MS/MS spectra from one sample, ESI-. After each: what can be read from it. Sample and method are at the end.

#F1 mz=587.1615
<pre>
189.0556[100] <C11H9O3->
177.0557[47] <C10H9O3->
311.0772[41] <C14H15O8->
473.1300[40] <C20H25O13->
221.0453[19] <C11H9O5->
135.0452[16] <C8H7O2->
149.0608[16] <C9H9O2->
109.0295[14] <C6H5O2->
161.0607[13] <C10H9O2->
207.0663[12] <C11H11O4->
351.1086[11] <C17H19O8->
249.0768[9] <C13H13O5->
231.0662[7] <C13H11O4->
413.1104[7] <C18H21O11->
395.0978[6] <C18H19O10->
59.0138[6] <C2H3O2->
96.9602[5]
171.0451[5] <C11H7O2->
</pre>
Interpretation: Tentative composition C25H31O16-. Estimated probability 0.87. Collision energy 27.5.

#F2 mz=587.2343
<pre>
59.0138[100] <C2H3O2->
187.1129[25] <C13H15O->
205.1232[18] <C13H17O2->
251.1138[15] <C10H19O7->
161.1336[11] <C12H17->
439.2338[10] <C23H35O8->
543.2452[10] <C26H39O12- (CO2 lost)>
139.0401[7] <C7H7O3->
71.0139[7] <C3H3O2->
101.0246[6] <C4H5O3->
113.0244[5] <C5H5O3->
161.0451[5] <C6H9O5->
501.2343[4]
73.0295[3]
483.2234[3]
85.0294[3]
89.0244[3]
61.9883[2]
</pre>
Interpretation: Tentative composition C27H39O14-. Estimated probability 0.81. Collision energy 27.5.

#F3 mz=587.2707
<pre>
347.1862[100] <C20H27O5->
365.1968[41] <C20H29O6->
59.0138[16] <C2H3O2->
179.0561[16] <C6H11O6->
89.0245[16] <C3H5O3->
71.0137[10] <C3H3O2->
303.1970[8] <C19H27O3->
119.0349[7] <C4H7O4->
101.0245[5] <C4H5O3->
348.1899[4]
61.9882[4]
113.0247[4]
321.2067[4]
527.2501[4]
191.0564[3]
143.0349[2]
161.0453[2]
73.0295[2]
</pre>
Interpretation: Composition C28H43O13-; not identified further. Estimated probability 0.97. Collision energy 27.5.

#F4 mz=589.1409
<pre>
197.0453[100] <C9H9O5->
182.0220[46] <C8H6O5-•>
359.0980[45] <C15H19O10->
138.0322[22] <C7H6O3-•>
123.0088[15]
166.9985[13]
153.0557[10] <C8H9O3->
71.0138[8] <C3H3O2->
113.0244[8] <C5H5O3->
115.0037[5] <C4H3O4->
473.1297[3]
198.0488[2]
</pre>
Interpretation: Tentative composition C24H29O17-. Estimated probability 0.81. Collision energy 27.5.

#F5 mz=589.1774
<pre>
88.9881[100] <C2HO4->
60.9930[14] <CHO3->
205.0869[4] <C12H13O3->
161.0971[2]
</pre>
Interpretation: Composition C25H33O16-; not identified further. Estimated probability 0.90. Collision energy 27.5.

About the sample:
Species named by the depositors: Stemona japonica
Mass spectrometer: Q Exactive
Dataset: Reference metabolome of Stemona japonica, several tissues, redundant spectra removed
